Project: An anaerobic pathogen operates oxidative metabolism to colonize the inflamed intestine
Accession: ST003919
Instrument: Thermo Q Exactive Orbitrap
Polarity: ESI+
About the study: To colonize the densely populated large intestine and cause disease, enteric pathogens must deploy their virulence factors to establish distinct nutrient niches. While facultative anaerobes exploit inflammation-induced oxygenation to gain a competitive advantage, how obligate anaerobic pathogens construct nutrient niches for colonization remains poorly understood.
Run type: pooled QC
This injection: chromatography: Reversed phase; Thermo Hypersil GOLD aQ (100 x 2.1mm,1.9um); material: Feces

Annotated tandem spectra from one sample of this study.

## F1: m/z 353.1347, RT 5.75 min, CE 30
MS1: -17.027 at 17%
m/z 68.049,0.033 70.065,0.127[C4H8N+] 72.081,0.108[C4H10N+] 84.045,0.116[C4H6NO+] 84.081,0.202[C5H10N+] 86.097,0.206[C5H12N+] 110.071,0.038 114.055,0.204[C5H8NO2+] 116.071,0.057[C5H10NO2+] 120.081,0.753[C8H10N+] 129.102,0.068[C6H13N2O+] 131.049,0.066[C9H7O+] 136.076,0.065[C8H10NO+] 142.050,0.324[C6H8NO3+] 149.060,0.049[C9H9O2+] 166.086,1.000[C9H12NO2+] 186.092,0.072[C12H12NO+] 188.056,0.048[C7H10NO5+] 232.097,0.194[C13H14NO3+] 278.102,0.146[C14H16NO5+ (loss of C2H5NO2)] 307.131,0.033 335.164,0.058
ID: Ion C16H21N2O7+, likely [M+H]+ of C16H20N2O7; structure open. Class: Carboxylic acids and derivatives.

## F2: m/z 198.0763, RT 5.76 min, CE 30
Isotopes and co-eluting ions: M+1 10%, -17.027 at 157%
m/z 107.049,0.226[C7H7O+ (loss of C2H5NO3)] 135.044,1.000[C8H7O2+ (loss of CH5NO2)] 139.040,0.038 153.054,0.107[C8H9O3+ (loss of CH3NO)] 162.055,0.046[C9H8NO2+ (loss of 2 H2O)] 163.039,0.112[C9H7O3+ (loss of H2O + NH3)] 180.065,0.053[C9H10NO3+ (loss of H2O)] 181.050,0.451[C9H9O4+ (loss of NH3)] 198.076,0.042[C9H12NO4+ (precursor)]
ID: Ion formula C9H12NO4+; adduct and structure open. Class: Carboxylic acids and derivatives.

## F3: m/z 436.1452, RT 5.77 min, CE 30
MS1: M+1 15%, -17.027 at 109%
m/z 70.065,0.519 72.081,0.339 84.045,0.115 84.081,0.493 86.097,0.526 102.055,0.127 102.112,0.086 110.071,0.162 116.071,0.241 120.081,0.175 129.102,0.195 130.086,0.106 136.077,0.113 137.025,0.102 151.039,1.000[C8H7O3+] 157.136,0.101 159.092,0.106 243.086,0.319[C11H15O6+] 419.197,0.098
ID: Ion formula C17H26NO12+; adduct and structure open.

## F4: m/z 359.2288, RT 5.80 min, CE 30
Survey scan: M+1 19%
m/z 69.070,0.055[C5H9+] 70.065,0.188[C4H8N+] 72.081,0.680[C4H10N+] 83.061,0.165[C4H7N2+] 84.045,0.171[C4H6NO+] 84.081,0.145[C5H10N+] 86.097,0.683[C5H12N+] 101.071,0.094[C4H9N2O+] 116.071,0.148[C5H10NO2+] 118.086,1.000[C5H12NO2+] 129.066,0.340[C5H9N2O2+] 129.102,0.111[C6H13N2O+] 169.134,0.108[C9H17N2O+] 185.128,0.079[C9H17N2O2+] 196.145,0.880[C10H18N3O+] 197.129,0.626[C10H17N2O2+] 214.155,0.379[C10H20N3O2+] 224.140,0.262[C11H18N3O2+] 225.124,0.157[C11H17N2O3+] 242.150,0.288[C11H20N3O3+] 341.218,0.893[C16H29N4O4+ (loss of H2O)] 342.203,0.141[C16H28N3O5+ (loss of NH3)]
ID: Ion C16H31N4O5+, likely [M+H]+ of C16H30N4O5; structure open.
Chance of each structure for C16H30N4O5 [M+H]+: 0.10 Gln-Leu-Val, CC(C)CC(NC(=O)C(N)CCC(N)=O)C(=O)NC(C(=O)O)C(C)C | 0.08 Gln-Ile-Val, CCC(C)C(NC(=O)C(N)CCC(N)=O)C(=O)NC(C(=O)O)C(C)C | 0.82 other

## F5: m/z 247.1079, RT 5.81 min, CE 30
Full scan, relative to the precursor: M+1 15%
m/z 74.024,0.024 120.081,0.025 130.065,0.066[C9H8N+] 132.081,0.058[C9H10N+] 144.081,0.101[C10H10N+] 146.060,0.067[C9H8NO+] 156.081,1.000[C11H10N+ (loss of C2H5NO3)] 158.097,0.021 160.076,0.044[C10H10NO+ (loss of C3H5NO2)] 168.081,0.045[C12H10N+ (loss of CH5NO3)] 170.060,0.104[C11H8NO+ (loss of C2H7NO2)] 174.092,0.253[C11H12NO+ (loss of C2H3NO2)] 183.093,0.028 184.076,0.109[C12H10NO+ (loss of CH5NO2)] 188.071,0.156[C11H10NO2+ (loss of C2H5NO)] 201.102,0.038 202.086,0.076[C12H12NO2+ (loss of CH3NO)] 212.071,0.040 229.097,0.140[C13H13N2O2+ (loss of H2O)] 230.081,0.379[C13H12NO3+ (loss of NH3)] 247.108,0.455[C13H15N2O3+ (precursor)]
ID: Ion C13H15N2O3+, likely [M+H]+ of C13H14N2O3; structure open.
Chance of each structure for C13H14N2O3 [M+H]+: 0.43 O=C(O)C1Cc2c([nH]c3ccccc23)C(CO)N1 | 0.04 2-amino-5-(1H-indol-3-yl)-4-oxopentanoic acid, NC(CC(=O)Cc1c[nH]c2ccccc12)C(=O)O | 0.53 other

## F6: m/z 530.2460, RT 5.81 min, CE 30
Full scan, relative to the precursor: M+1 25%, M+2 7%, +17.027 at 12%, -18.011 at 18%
m/z 70.065,1.000[C4H8N+] 72.081,0.046[C4H10N+] 84.081,0.068[C5H10N+] 86.097,0.167[C5H12N+] 116.071,0.061[C5H10NO2+] 127.086,0.049[C6H11N2O+] 155.082,0.046[C7H11N2O2+] 183.150,0.251[C10H19N2O+] 210.266,0.041 211.144,0.087[C11H19N2O2+] 224.103,0.142[C10H14N3O3+] 252.098,0.106[C11H14N3O4+] 261.146,0.043 270.108,0.108[C11H16N3O5+] 337.188,0.167[C16H25N4O4+] 355.197,0.282 358.198,0.310[C16H28N3O6+] 365.181,0.104 383.193,0.339 415.219,0.048[C18H31N4O7+] 512.237,0.055[C22H34N5O9+ (loss of H2O)] 530.245,0.489[C22H36N5O10+ (precursor)]
ID: Ion C22H36N5O10+, likely [M+H]+ of C22H35N5O10; structure open. Class: Polypeptides.

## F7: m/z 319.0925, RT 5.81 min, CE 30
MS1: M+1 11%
m/z 70.065,0.067[C4H8N+] 72.081,0.068 84.045,0.039 84.081,0.084[C5H10N+] 86.097,0.094 116.049,0.067[C8H6N+] 120.081,0.066[C8H10N+] 129.102,0.045 130.065,0.041[C9H8N+] 144.045,0.269[C9H6NO+] 171.064,0.044 172.039,1.000[C10H6NO2+] 188.070,0.077[C11H10NO2+] 190.050,0.181[C10H8NO3+] 205.097,0.037 239.030,0.048[C9H7N2O6+ (loss of C6H8)] 273.088,0.106 285.086,0.037 301.081,0.060 301.118,0.035 302.114,0.062 319.093,0.892[C15H15N2O6+ (precursor)]
ID: Ion C15H15N2O6+, likely [M+H]+ of C15H14N2O6; structure open. Class: Carboxylic acids and derivatives.
Chance of each structure for C15H14N2O6 [M+H]+: 0.12 N#CC(=Cc1ccc(O)cc1)C(=O)NC(CCC(=O)O)C(=O)O (in silico) | 0.07 O=C(O)CCC(NC(=O)c1cc(=O)[nH]c2ccccc12)C(=O)O (in silico) | 0.81 other

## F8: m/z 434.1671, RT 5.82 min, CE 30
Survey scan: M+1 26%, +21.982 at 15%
m/z 56.050,0.098[C3H6N+] 70.065,0.385[C4H8N+] 72.081,0.300[C4H10N+] 74.060,0.075[C3H8NO+] 84.045,0.123[C4H6NO+] 84.081,0.474[C5H10N+] 86.097,0.363[C5H12N+] 87.056,0.085[C3H7N2O+] 110.071,0.256[C5H8N3+] 116.071,0.144[C5H10NO2+] 120.081,0.096[C8H10N+] 129.102,0.206[C6H13N2O+] 136.076,0.116[C8H10NO+] 144.082,0.074[C10H10N+] 159.092,1.000[C10H11N2+] 187.087,0.125[C11H11N2O+] 245.092,0.193[C13H13N2O3+] 262.118,0.224[C13H16N3O3+] 313.128,0.117[C15H21O7+] 331.139,0.087 341.124,0.144[C17H17N4O4+ (loss of C2H7NO3)] 359.137,0.253
ID: Ion C19H24N5O7+, likely [M+H]+ of C19H23N5O7; structure open. Class: Polypeptides.
Chance of each structure for C19H23N5O7 [M+H]+: 0.08 NCC(=O)NC(CC(=O)O)C(=O)NC(Cc1c[nH]c2ccccc12)C(=O)NCC(=O)O (in silico) | 0.04 NC(CC(=O)O)C(=O)NCC(=O)NC(Cc1c[nH]c2ccccc12)C(=O)NCC(=O)O (in silico) | 0.88 other

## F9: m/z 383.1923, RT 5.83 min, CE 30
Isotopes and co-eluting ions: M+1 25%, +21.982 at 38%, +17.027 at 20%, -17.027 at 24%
m/z 70.065,1.000[C4H8N+] 72.081,0.081[C4H10N+] 84.081,0.148[C5H10N+] 86.097,0.162[C5H12N+] 99.055,0.038 115.050,0.134[C4H7N2O2+] 116.071,0.074[C5H10NO2+] 127.050,0.146[C5H7N2O2+] 155.118,0.250[C8H15N2O+] 169.098,0.076[C8H13N2O2+] 173.093,0.041[C7H13N2O3+] 183.113,0.665[C9H15N2O2+] 210.883,0.037 211.108,0.111[C10H15N2O3+] 224.103,0.702[C10H14N3O3+] 252.098,0.395[C11H14N3O4+] 268.167,0.054 280.165,0.487[C14H22N3O3+] 308.160,0.203[C15H22N3O4+ (loss of C2H5NO2)] 337.187,0.217[C16H25N4O4+ (loss of CH2O2)] 365.181,0.054[C17H25N4O5+ (loss of H2O)] 383.194,0.153[C17H27N4O6+ (precursor)]
ID: Ion formula C17H27N4O6+; adduct and structure open. This ion alone may not settle the call.

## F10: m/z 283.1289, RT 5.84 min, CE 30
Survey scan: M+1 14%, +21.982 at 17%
m/z 52.009,0.036 69.070,0.067[C5H9+] 70.065,0.155[C4H8N+] 72.081,0.082[C4H10N+] 83.086,0.039 84.081,0.700[C5H10N+] 86.097,0.221[C5H12N+] 116.071,0.061[C5H10NO2+] 120.081,0.068[C8H10N+] 129.103,0.045[C6H13N2O+] 130.087,0.162[C6H12NO2+] 156.078,0.050 170.218,0.036 177.103,0.121[C10H13N2O+] 178.087,0.127[C10H12NO2+] 195.113,1.000[C10H15N2O2+ (loss of C3H4O3)] 208.759,0.051 208.778,0.085 237.123,0.939[C12H17N2O3+ (loss of CH2O2)] 241.118,0.253[C11H17N2O4+ (loss of C2H2O)] 265.119,0.246[C13H17N2O4+ (loss of H2O)] 283.131,0.759[C13H19N2O5+ (precursor)]
ID: Ion C13H19N2O5+, likely [M+H]+ of C13H18N2O5; structure open. Class: Carboxylic acids and derivatives.

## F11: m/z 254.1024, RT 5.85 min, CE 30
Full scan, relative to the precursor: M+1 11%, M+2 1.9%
m/z 76.039,0.189[C2H6NO2+] 137.060,1.000[C8H9O2+] 179.070,0.396[C10H11O3+ (loss of C2H5NO2)] 254.102,0.069[C12H16NO5+ (precursor)]
ID: Ion C12H16NO5+, likely [M+H]+ of C12H15NO5; structure open. Class: Carboxylic acids and derivatives.
Chance of each structure for C12H15NO5 [M+H]+: 0.15 2-[3-(4-hydroxy-3-methoxyphenyl)propanoylamino]acetic acid, COc1cc(CCC(=O)NCC(=O)O)ccc1O (in silico) | 0.85 other

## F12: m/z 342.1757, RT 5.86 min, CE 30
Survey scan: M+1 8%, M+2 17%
m/z 57.034,0.025 70.065,0.082 71.085,0.030 72.081,0.034 73.065,0.028 84.081,0.055 85.029,0.061[C4H5O2+] 86.097,0.086 99.081,0.142[C6H11O+] 109.065,0.058[C7H9O+] 110.071,0.030 116.070,0.030 117.091,1.000[C6H13O2+] 127.075,0.367[C7H11O2+] 144.081,0.137 145.049,0.025 145.086,0.025 163.097,0.320[C7H15O4+] 227.139,0.021 296.196,0.028
ID: Ion formula C13H28NO9+; adduct and structure open. Class: Fatty Acyls.

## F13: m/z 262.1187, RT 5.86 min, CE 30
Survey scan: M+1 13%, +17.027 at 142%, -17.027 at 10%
m/z 70.065,0.029 84.081,0.045[C5H10N+] 85.040,0.118[C3H5N2O+] 86.097,0.057[C5H12N+] 120.081,0.021 130.065,0.164[C9H8N+] 132.081,0.262[C9H10N+] 144.081,0.033 146.060,0.096[C9H8NO+] 159.092,0.067[C10H11N2+] 170.060,0.031 171.092,0.036 187.087,0.082[C11H11N2O+ (loss of C2H5NO2)] 188.071,1.000[C11H10NO2+ (loss of C2H6N2O)] 191.107,0.029 198.103,0.021 199.087,0.030 205.097,0.430[C11H13N2O2+ (loss of C2H3NO)] 210.052,0.025 216.114,0.266[C12H14N3O+ (loss of CH2O2)] 244.109,0.165[C13H14N3O2+ (loss of H2O)] 262.119,0.449[C13H16N3O3+ (precursor)]
ID: Ion formula C13H16N3O3+; adduct and structure open. Class: Carboxylic acids and derivatives. Co-elutes with F8, which gives this ion as a fragment: possibly formed in the source.

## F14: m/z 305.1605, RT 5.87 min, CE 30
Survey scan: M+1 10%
m/z 60.045,0.033[C2H6NO+] 70.065,0.035[C4H8N+] 84.081,0.074[C5H10N+] 86.097,0.074[C5H12N+] 87.056,0.013 110.071,0.013 116.070,0.013 120.081,0.039[C8H10N+] 129.102,0.025[C6H13N2O+] 130.086,0.023[C6H12NO2+] 134.071,0.029[C7H8N3+] 147.113,0.015 200.118,0.430[C12H14N3+] 202.134,0.033[C12H16N3+] 207.113,0.068[C11H15N2O2+ (loss of C4H6N2O)] 217.145,0.149[C12H17N4+ (loss of C3H4O3)] 218.129,0.082[C12H16N3O+ (loss of C3H5NO2)] 219.161,0.014 262.139,0.025 263.150,0.073[C13H19N4O2+ (loss of C2H2O)] 287.151,0.056[C15H19N4O2+ (loss of H2O)] 305.161,1.000[C15H21N4O3+ (precursor)]
ID: Formula only (level 4): C15H20N4O3, [M+H]+.

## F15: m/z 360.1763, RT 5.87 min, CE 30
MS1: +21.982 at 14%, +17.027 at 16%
m/z 70.029,0.031 70.065,0.105[C4H8N+] 72.081,0.107[C4H10N+] 84.081,0.138[C5H10N+] 86.097,1.000[C5H12N+] 88.040,0.026 110.071,0.032 116.071,0.054[C5H10NO2+] 120.081,0.107[C8H10N+] 129.103,0.056[C6H13N2O+] 136.076,0.068[C8H10NO+] 143.118,0.043[C7H15N2O+] 157.134,0.027 158.045,0.028 172.116,0.029 189.124,0.057[C8H17N2O3+] 190.127,0.061 201.123,0.027 209.991,0.053 213.085,0.029 243.134,0.103[C11H19N2O4+] 271.129,0.107[C12H19N2O5+ (loss of C3H7NO2)]
ID: Level 4: C15H26N3O7+.

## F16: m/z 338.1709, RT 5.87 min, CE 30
m/z 69.070,0.067[C5H9+] 70.065,0.193[C4H8N+] 72.081,0.066[C4H10N+] 74.060,0.112[C3H8NO+] 84.045,0.038 84.081,0.291[C5H10N+] 86.097,1.000[C5H12N+] 101.071,0.072[C4H9N2O+] 110.072,0.038 116.071,0.059[C5H10NO2+] 120.081,0.219[C8H10N+] 127.050,0.038 129.102,0.406[C6H13N2O+] 145.098,0.338[C6H13N2O2+] 166.086,0.281[C9H12NO2+] 173.092,0.341[C7H13N2O3+] 173.129,0.109[C8H17N2O2+] 201.124,0.052[C9H17N2O3+] 209.854,0.051 237.124,0.044[C12H17N2O3+] 241.119,0.038 338.170,0.125[C16H24N3O5+ (precursor)]
ID: Ion C16H24N3O5+, likely [M+H]+ of C16H23N3O5; structure open.

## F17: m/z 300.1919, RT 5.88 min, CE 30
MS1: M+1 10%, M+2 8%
m/z 70.065,1.000[C4H8N+] 72.081,0.059[C4H10N+] 74.060,0.031 84.045,0.029 84.081,0.072[C5H10N+] 86.097,0.249[C5H12N+] 90.055,0.046[C3H8NO2+] 116.071,0.394[C5H10NO2+] 129.102,0.028 132.102,0.038 141.102,0.548[C7H13N2O+] 157.134,0.116[C8H17N2O+] 169.097,0.458[C8H13N2O2+] 175.119,0.025 185.129,0.050[C9H17N2O2+] 187.108,0.038 203.139,0.064[C9H19N2O3+ (loss of C5H7NO)] 211.085,0.030 211.108,0.660[C10H15N2O3+ (loss of C4H11NO)] 254.149,0.024 282.144,0.041 300.192,0.409[C14H26N3O4+ (precursor)]
ID: Ion C14H26N3O4+, likely [M+H]+ of C14H25N3O4; structure open. Class: Carboxylic acids and derivatives.
Chance of each structure for C14H25N3O4 [M+H]+: 0.20 Ala-Ile-Pro, CCC(C)C(NC(=O)C(C)N)C(=O)N1CCCC1C(=O)O | 0.07 Ala-Leu-Pro, CC(C)CC(NC(=O)C(C)N)C(=O)N1CCCC1C(=O)O | 0.73 other

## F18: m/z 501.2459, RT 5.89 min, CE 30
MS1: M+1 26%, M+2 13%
m/z 70.065,0.440[C4H8N+] 72.081,0.125[C4H10N+] 84.045,0.051[C4H6NO+] 84.081,0.118[C5H10N+] 86.097,0.227[C5H12N+] 110.071,0.524[C5H8N3+] 116.071,0.077[C5H10NO2+] 129.102,0.058[C6H13N2O+] 166.098,0.298[C8H12N3O+] 167.093,0.055[C7H11N4O+] 181.098,0.050[C9H13N2O2+] 186.124,0.073[C8H16N3O2+] 193.109,0.070[C9H13N4O+] 194.093,0.074[C9H12N3O2+] 195.088,0.155[C8H11N4O2+] 209.093,0.041[C10H13N2O3+] 211.119,0.131[C9H15N4O2+] 239.114,1.000[C10H15N4O3+] 263.139,0.297[C14H19N2O3+] 364.189,0.065 483.237,0.424[C24H31N6O5+ (loss of H2O)] 501.245,0.351[C24H33N6O6+ (precursor)]
ID: Ion C24H33N6O6+, likely [M+H]+ of C24H32N6O6; structure open. Class: Polypeptides.
Chance of each structure for C24H32N6O6 [M+H]+: 0.21 CC(O)C(NC(=O)C(N)Cc1cnc[nH]1)C(=O)N1CCCC1C(=O)NC(Cc1ccccc1)C(=O)O (in silico) | 0.79 other

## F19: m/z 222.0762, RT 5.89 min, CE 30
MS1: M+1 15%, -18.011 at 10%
m/z 119.049,0.040 130.065,0.045[C9H8N+ (loss of C2H4O4)] 132.044,0.025 147.044,1.000[C9H7O2+ (loss of C2H5NO2)] 148.076,0.029 158.060,0.031 176.071,0.100[C10H10NO2+ (loss of CH2O2)] 204.066,0.024 222.076,0.036[C11H12NO4+ (precursor)]
ID: Ion formula C11H12NO4+; adduct and structure open. Class: Carboxylic acids and derivatives.

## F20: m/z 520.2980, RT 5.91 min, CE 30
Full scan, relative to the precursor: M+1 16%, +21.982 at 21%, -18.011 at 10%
m/z 70.065,0.485[C4H8N+] 72.081,1.000[C4H10N+] 84.045,0.136[C4H6NO+] 84.081,0.324[C5H10N+] 86.097,0.549[C5H12N+] 88.040,0.079[C3H6NO2+] 102.055,0.085[C4H8NO2+] 110.071,0.112[C5H8N3+] 116.070,0.210[C5H10NO2+] 120.080,0.112[C8H10N+] 129.103,0.140[C6H13N2O+] 130.050,0.086[C5H8NO3+] 130.087,0.097[C6H12NO2+] 171.077,0.186[C7H11N2O3+] 185.165,0.111[C10H21N2O+] 189.087,0.127[C7H13N2O4+] 208.886,0.169 233.150,0.186[C10H21N2O4+] 270.145,0.554[C12H20N3O4+] 288.155,0.388[C12H22N3O5+] 401.240,0.219[C18H33N4O6+] 502.289,0.098[C22H40N5O8+ (loss of H2O)]
ID: Ion C22H42N5O9+, likely [M+H]+ of C22H41N5O9; structure open. Class: Carboxylic acids and derivatives.
Chance of each structure for C22H41N5O9 [M+H]+: 0.10 Seryl-Threonyl-Valyl-Leucyl-Threonine, CC(C)CC(NC(=O)C(NC(=O)C(NC(=O)C(N)CO)C(C)O)C(C)C)C(=O)NC(C(=O)O)C(C)O | 0.90 other

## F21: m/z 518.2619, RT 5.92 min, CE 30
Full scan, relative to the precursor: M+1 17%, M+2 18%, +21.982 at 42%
m/z 70.065,0.536[C4H8N+] 72.081,0.145[C4H10N+] 84.045,0.070[C4H6NO+] 84.081,0.176[C5H10N+] 86.097,0.166[C5H12N+] 102.055,0.046[C4H8NO2+] 110.071,0.050[C5H8N3+] 116.070,0.087[C5H10NO2+] 126.055,0.099[C6H8NO2+] 129.102,0.079[C6H13N2O+] 130.087,0.045[C6H12NO2+] 181.097,0.116[C9H13N2O2+] 195.113,0.063[C10H15N2O2+] 209.093,0.164[C10H13N2O3+] 213.124,0.379[C10H17N2O3+] 229.155,0.087[C11H21N2O3+] 241.081,0.048[C10H13N2O5+] 302.136,0.061 306.145,0.063[C15H20N3O4+] 310.176,1.000[C15H24N3O4+] 330.129,0.088[C13H20N3O7+] 405.135,0.042
ID: Ion C25H36N5O7+, likely [M+H]+ of C25H35N5O7; structure open.

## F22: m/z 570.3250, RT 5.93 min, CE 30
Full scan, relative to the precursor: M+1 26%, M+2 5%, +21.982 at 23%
m/z 70.065,0.500[C4H8N+] 72.081,0.162[C4H10N+] 84.081,0.039 86.097,0.034 129.066,0.056[C5H9N2O2+] 129.103,0.034 155.082,0.077[C7H11N2O2+] 155.118,0.034 157.097,0.057[C7H13N2O2+] 169.134,0.041[C9H17N2O+] 181.050,0.032 183.113,0.097[C9H15N2O2+] 186.088,0.182[C7H12N3O3+] 215.139,1.000[C10H19N2O3+] 229.130,0.111[C9H17N4O3+] 240.135,0.050[C11H18N3O3+] 254.150,0.049[C12H20N3O3+] 257.125,0.194[C10H17N4O4+] 311.172,0.051[C14H23N4O4+] 328.198,0.251[C14H26N5O4+] 356.193,0.622[C15H26N5O5+] 570.326,0.405[C25H44N7O8+ (precursor)]
ID: Ion C25H44N7O8+, likely [M+H]+ of C25H43N7O8; structure open. Class: Polypeptides.
Chance of each structure for C25H43N7O8 [M+H]+: 0.07 CC(N)C(=O)NCC(=O)NCC(=O)NC(C)C(=O)NC(C(=O)N1CCCC1C(=O)NC(C(=O)O)C(C)C)C(C)C (in silico) | 0.03 CC(NC(=O)CN)C(=O)NCC(=O)NC(C)C(=O)NC(C(=O)N1CCCC1C(=O)NC(C(=O)O)C(C)C)C(C)C (in silico) | 0.90 other

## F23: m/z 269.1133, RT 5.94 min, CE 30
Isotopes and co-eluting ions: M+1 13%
m/z 70.065,0.032 84.081,0.131[C5H10N+] 86.097,0.054[C5H12N+] 110.071,0.026 120.081,0.047[C8H10N+] 130.087,0.035 134.097,0.503[C9H12N+] 160.076,0.020 161.108,0.357[C10H13N2+] 162.091,0.020 178.086,0.844[C10H12NO2+ (loss of C2H5NO3)] 179.118,0.057[C10H15N2O+ (loss of C2H2O4)] 197.129,0.143[C10H17N2O2+ (loss of C2O3)] 205.097,1.000[C11H13N2O2+ (loss of CH2O2 + H2O)] 223.108,0.267[C11H15N2O3+ (loss of CH2O2)] 225.124,0.087[C11H17N2O3+ (loss of CO2)] 251.101,0.028 269.113,0.587[C12H17N2O5+ (precursor)]
ID: Ion C12H17N2O5+, likely [M+H]+ of C12H16N2O5; structure open. Class: Carboxylic acids and derivatives.
Chance of each structure for C12H16N2O5 [M+H]+: 0.18 NC(CCCCn1c(C=O)ccc1C(=O)O)C(=O)O (in silico) | 0.82 other

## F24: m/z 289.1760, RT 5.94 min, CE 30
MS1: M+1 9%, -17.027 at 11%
m/z 60.045,0.053[C2H6NO+] 69.070,0.030 70.065,0.089[C4H8N+] 72.081,0.063[C4H10N+] 84.045,0.040[C4H6NO+] 84.081,0.253[C5H10N+] 86.097,0.170[C5H12N+] 102.055,0.052[C4H8NO2+] 116.071,0.060[C5H10NO2+] 120.066,0.033 120.081,0.055[C8H10N+] 129.102,0.053[C6H13N2O+] 130.050,0.070[C5H8NO3+] 130.086,1.000[C6H12NO2+] 148.061,0.086[C5H10NO4+] 228.230,0.032 235.843,0.033 271.107,0.072
ID: Ion C13H25N2O5+, likely [M+H]+ of C13H24N2O5; structure open. Class: Carboxylic acids and derivatives.

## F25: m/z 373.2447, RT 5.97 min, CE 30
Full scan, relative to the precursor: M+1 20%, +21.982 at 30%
m/z 70.065,0.248[C4H8N+] 72.081,0.389[C4H10N+] 84.045,0.056[C4H6NO+] 84.081,0.215[C5H10N+] 86.097,1.000[C5H12N+] 110.071,0.049[C5H8N3+] 114.066,0.041[C4H8N3O+] 116.071,0.077[C5H10NO2+] 120.081,0.051[C8H10N+] 129.102,0.066[C6H13N2O+] 130.086,0.041[C6H12NO2+] 132.102,0.035 143.118,0.232[C7H15N2O+] 147.113,0.041[C6H15N2O2+] 157.133,0.039 171.113,0.248[C8H15N2O2+] 181.050,0.131[C9H9O4+] 185.128,0.051[C9H17N2O2+] 203.139,0.424[C9H19N2O3+] 229.156,0.082[C11H21N2O3+] 239.175,0.042[C13H23N2O2+] 284.197,0.148[C14H26N3O3+ (loss of C3H7NO2)]
ID: Ion C17H33N4O5+, likely [M+H]+ of C17H32N4O5; structure open.
